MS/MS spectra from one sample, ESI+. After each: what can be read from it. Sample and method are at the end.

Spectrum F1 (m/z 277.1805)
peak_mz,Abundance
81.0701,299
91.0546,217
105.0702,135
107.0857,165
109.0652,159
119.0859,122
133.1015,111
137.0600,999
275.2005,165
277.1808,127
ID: The ion is C17H25O3+. Confidence 1.00. RT 11.6 min.
Fragment ions: 277.1808: C17H25O3+ precursor; 137.0600: C8H9O2+; 133.1015: C10H13+; 119.0859: C9H11+; 109.0652: C7H9O+; 107.0857: C8H11+; 105.0702: C8H9+; 91.0546: C7H7+; 81.0701: C6H9+

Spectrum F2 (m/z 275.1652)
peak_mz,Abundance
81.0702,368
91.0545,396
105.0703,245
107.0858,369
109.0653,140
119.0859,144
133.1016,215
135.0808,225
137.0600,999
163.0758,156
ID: The ion is C17H23O3+. Confidence 1.00. RT 11.7 min.
Fragment ions: 163.0758: C10H11O2+; 137.0600: C8H9O2+; 135.0808: C9H11O+; 133.1016: C10H13+; 119.0859: C9H11+; 109.0653: C7H9O+; 107.0858: C8H11+; 105.0703: C8H9+; 91.0545: C7H7+; 81.0702: C6H9+

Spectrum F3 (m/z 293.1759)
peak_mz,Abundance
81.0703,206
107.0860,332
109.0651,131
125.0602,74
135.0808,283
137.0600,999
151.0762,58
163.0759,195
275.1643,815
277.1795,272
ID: The ion is C17H25O4+. Confidence 0.99. RT 11.7 min.
Candidates for C17H24O4 [M+H]+, with the chance of each: Cc1cc(O)cc2c1OC(C)(CCCC(C)C(=O)O)CC2: 19%; Cc1cc(O)cc2c1OC(C)(CCC=C(CO)CO)CC2: 3%; something else: 78%
Fragment ions: 275.1643: C17H23O3+; 163.0759: C10H11O2+; 151.0762: C9H11O2+; 137.0600: C8H9O2+; 135.0808: C9H11O+; 125.0602: C7H9O2+; 109.0651: C7H9O+; 107.0860: C8H11+; 81.0703: C6H9+

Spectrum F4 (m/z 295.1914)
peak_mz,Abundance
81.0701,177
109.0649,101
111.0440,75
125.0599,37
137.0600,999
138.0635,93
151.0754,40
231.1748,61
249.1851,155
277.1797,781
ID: Ion C17H27O4+, likely [M+H]+ of C17H26O4; structure open. Confidence 0.97. RT 11.8 min.
Fragment ions: 277.1797: C17H25O3+; 249.1851: C16H25O2+; 231.1748: C16H23O+; 137.0600: C8H9O2+; 111.0440: C6H7O2+; 109.0649: C7H9O+; 81.0701: C6H9+

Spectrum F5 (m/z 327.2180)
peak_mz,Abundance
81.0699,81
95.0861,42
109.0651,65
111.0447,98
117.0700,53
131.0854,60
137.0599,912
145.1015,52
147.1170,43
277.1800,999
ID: The ion is C18H31O5+. Confidence 0.98. RT 11.8 min.
Fragment ions: 277.1800: C17H25O3+; 147.1170: C11H15+; 145.1015: C11H13+; 137.0599: C8H9O2+; 131.0854: C10H11+; 117.0700: C9H9+; 111.0447: C6H7O2+; 109.0651: C7H9O+; 95.0861: C7H11+; 81.0699: C6H9+

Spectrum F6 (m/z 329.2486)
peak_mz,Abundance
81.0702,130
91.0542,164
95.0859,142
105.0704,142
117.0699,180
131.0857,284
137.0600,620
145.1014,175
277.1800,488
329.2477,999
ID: The ion is C22H33O2+. Confidence 0.99. RT 11.8 min.
Fragment ions: 329.2477: C22H33O2+ precursor; 145.1014: C11H13+; 137.0600: C8H9O2+; 131.0857: C10H11+; 117.0699: C9H9+; 105.0704: C8H9+; 95.0859: C7H11+; 91.0542: C7H7+; 81.0702: C6H9+

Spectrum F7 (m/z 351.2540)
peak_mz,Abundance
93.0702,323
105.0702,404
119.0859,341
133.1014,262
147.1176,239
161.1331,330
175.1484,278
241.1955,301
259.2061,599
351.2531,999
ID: The ion is C21H35O4+. Confidence 1.00. RT 11.8 min.
Fragment ions: 351.2531: C21H35O4+ precursor; 259.2061: C18H27O+; 241.1955: C18H25+; 175.1484: C13H19+; 161.1331: C12H17+; 147.1176: C11H15+; 133.1014: C10H13+; 119.0859: C9H11+; 105.0702: C8H9+; 93.0702: C7H9+

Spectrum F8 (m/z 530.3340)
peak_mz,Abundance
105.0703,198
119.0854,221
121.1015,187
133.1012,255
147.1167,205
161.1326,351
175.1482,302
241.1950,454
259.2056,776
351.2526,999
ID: Ion C27H48NO9+, likely [M+NH4]+ of C27H44O9; structure open. Confidence 0.93. RT 11.8 min.
Fragment ions: 351.2526: C21H35O4+; 259.2056: C18H27O+; 241.1950: C18H25+; 175.1482: C13H19+; 161.1326: C12H17+; 147.1167: C11H15+; 133.1012: C10H13+; 121.1015: C9H13+; 119.0854: C9H11+; 105.0703: C8H9+

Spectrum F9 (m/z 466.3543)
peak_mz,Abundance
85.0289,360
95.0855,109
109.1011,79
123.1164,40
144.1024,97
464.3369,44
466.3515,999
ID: CAR 20:3;O, C27H47NO5, [M+H]+; acylcarnitine by its class-specific fragments. RT 12.1 min.
Fragment ions: 466.3515: C27H48NO5+ precursor; 144.1024: C7H14NO2+; 123.1164: C9H15+; 109.1011: C8H13+; 95.0855: C7H11+; 85.0289: C4H5O2+

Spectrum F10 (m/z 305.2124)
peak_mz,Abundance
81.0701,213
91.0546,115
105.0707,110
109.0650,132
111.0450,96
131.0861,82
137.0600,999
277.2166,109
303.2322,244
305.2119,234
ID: The ion is C19H29O3+. Confidence 1.00. RT 13.2 min.
Fragment ions: 305.2119: C19H29O3+ precursor; 277.2166: C18H29O2+; 137.0600: C8H9O2+; 131.0861: C10H11+; 111.0450: C6H7O2+; 109.0650: C7H9O+; 105.0707: C8H9+; 91.0546: C7H7+; 81.0701: C6H9+

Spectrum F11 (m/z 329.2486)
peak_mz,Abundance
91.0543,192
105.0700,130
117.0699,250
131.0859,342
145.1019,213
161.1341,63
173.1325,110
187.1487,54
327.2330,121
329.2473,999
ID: The ion is C22H33O2+. Confidence 1.00. RT 13.5 min.
Fragment ions: 329.2473: C22H33O2+ precursor; 187.1487: C14H19+; 173.1325: C13H17+; 145.1019: C11H13+; 131.0859: C10H11+; 117.0699: C9H9+; 105.0700: C8H9+; 91.0543: C7H7+

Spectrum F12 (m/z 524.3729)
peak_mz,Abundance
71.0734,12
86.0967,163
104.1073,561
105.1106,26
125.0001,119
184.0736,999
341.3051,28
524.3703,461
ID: Level 3: LPC 18:0 | C26H54NO7P | [M+H]+. Branching and the place of the chain on the backbone are not determined. RT 14.0 min.
Fragment ions: 524.3703: C26H55NO7P+ precursor; 184.0736: C5H15NO4P+; 125.0001: C2H6O4P+; 104.1073: C5H14NO+; 86.0967: C5H12N+

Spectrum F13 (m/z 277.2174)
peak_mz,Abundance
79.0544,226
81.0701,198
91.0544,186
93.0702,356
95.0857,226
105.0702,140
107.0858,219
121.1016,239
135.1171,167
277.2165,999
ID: The ion is C18H29O2+. Confidence 1.00. RT 14.5 min.
Fragment ions: 277.2165: C18H29O2+ precursor; 135.1171: C10H15+; 121.1016: C9H13+; 107.0858: C8H11+; 105.0702: C8H9+; 95.0857: C7H11+; 93.0702: C7H9+; 91.0544: C7H7+; 81.0701: C6H9+; 79.0544: C6H7+

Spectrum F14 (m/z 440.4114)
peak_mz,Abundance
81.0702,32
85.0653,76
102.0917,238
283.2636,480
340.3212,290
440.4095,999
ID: The ion is C27H54NO3+. Confidence 0.96. RT 14.5 min.
Fragment ions: 440.4095: C27H54NO3+ precursor; 340.3212: C21H42NO2+; 283.2636: C18H35O2+; 102.0917: C5H12NO+; 85.0653: C5H9O+; 81.0702: C6H9+

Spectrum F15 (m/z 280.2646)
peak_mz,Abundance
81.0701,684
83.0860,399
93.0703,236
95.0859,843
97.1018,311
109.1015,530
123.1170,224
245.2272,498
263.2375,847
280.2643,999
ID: The ion is C18H34NO+. Confidence 0.99. RT 14.8 min.
Fragment ions: 280.2643: C18H34NO+ precursor; 263.2375: C18H31O+; 245.2272: C18H29+; 123.1170: C9H15+; 109.1015: C8H13+; 97.1018: C7H13+; 95.0859: C7H11+; 93.0703: C7H9+; 83.0860: C6H11+; 81.0701: C6H9+

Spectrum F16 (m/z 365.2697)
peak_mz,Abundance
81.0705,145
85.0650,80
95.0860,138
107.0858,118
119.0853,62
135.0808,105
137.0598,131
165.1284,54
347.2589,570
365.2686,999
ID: The ion is C22H37O4+. Confidence 0.99. RT 15.2 min.
Candidates for C22H36O4 [M+H]+, with the chance of each: CC(C)CCC1=C(O)C(C)(CCC(C)C)C(=O)C(C(=O)CC(C)C)=C1O: 24%; CC(C)=CCC(O)C1(C)C(O)=C(C(=O)CC(C)C)C(=O)C1CCC(C)C: 11%; CCCCC(C)(O)CC=CC1C=CC(=O)C1CCCCCCC(=O)OC: 5%; something else: 60%
Fragment ions: 365.2686: C22H37O4+ precursor; 347.2589: C22H35O3+; 165.1284: C11H17O+; 137.0598: C8H9O2+; 135.0808: C9H11O+; 119.0853: C9H11+; 107.0858: C8H11+; 95.0860: C7H11+; 85.0650: C5H9O+; 81.0705: C6H9+

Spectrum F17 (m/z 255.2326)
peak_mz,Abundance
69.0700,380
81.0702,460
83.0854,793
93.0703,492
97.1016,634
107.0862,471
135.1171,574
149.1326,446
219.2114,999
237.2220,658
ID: The ion is C16H31O2+. Confidence 1.00. RT 15.7 min.
Fragment ions: 237.2220: C16H29O+; 219.2114: C16H27+; 135.1171: C10H15+; 107.0862: C8H11+; 97.1016: C7H13+; 93.0703: C7H9+; 83.0854: C6H11+; 81.0702: C6H9+; 69.0700: C5H9+

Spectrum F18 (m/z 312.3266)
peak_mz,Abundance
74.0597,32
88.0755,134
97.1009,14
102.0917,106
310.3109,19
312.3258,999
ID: Ion C20H42NO+, likely [M+H]+ of C20H41NO; structure open. Confidence 0.99. RT 18.8 min.
Candidates for C20H41NO [M+H]+, with the chance of each: Icosanamide, CCCCCCCCCCCCCCCCCCCC(N)=O: 46%; something else: 54%
Fragment ions: 312.3258: C20H42NO+ precursor; 102.0917: C5H12NO+; 97.1009: C7H13+; 88.0755: C4H10NO+; 74.0597: C3H8NO+

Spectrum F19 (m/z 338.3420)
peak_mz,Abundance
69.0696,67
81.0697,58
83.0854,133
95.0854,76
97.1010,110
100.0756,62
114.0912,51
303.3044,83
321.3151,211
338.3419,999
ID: Ion C22H44NO+, likely [M+H]+ of C22H43NO; structure open. Confidence 0.97. RT 18.9 min.
Fragment ions: 338.3419: C22H44NO+ precursor; 321.3151: C22H41O+; 303.3044: C22H39+; 114.0912: C6H12NO+; 100.0756: C5H10NO+; 97.1010: C7H13+; 95.0854: C7H11+; 83.0854: C6H11+; 81.0697: C6H9+; 69.0696: C5H9+

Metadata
Sample origin: Montastraea cavernosa
Instrument: impact II
Preparation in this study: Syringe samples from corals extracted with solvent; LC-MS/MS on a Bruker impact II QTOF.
Treatment: probiotic paste
Material: coral syringe sample
Title: Broward County SCTLD Diseased, Recovered, Healthy Corals, Cultured Symbiodiniaceae
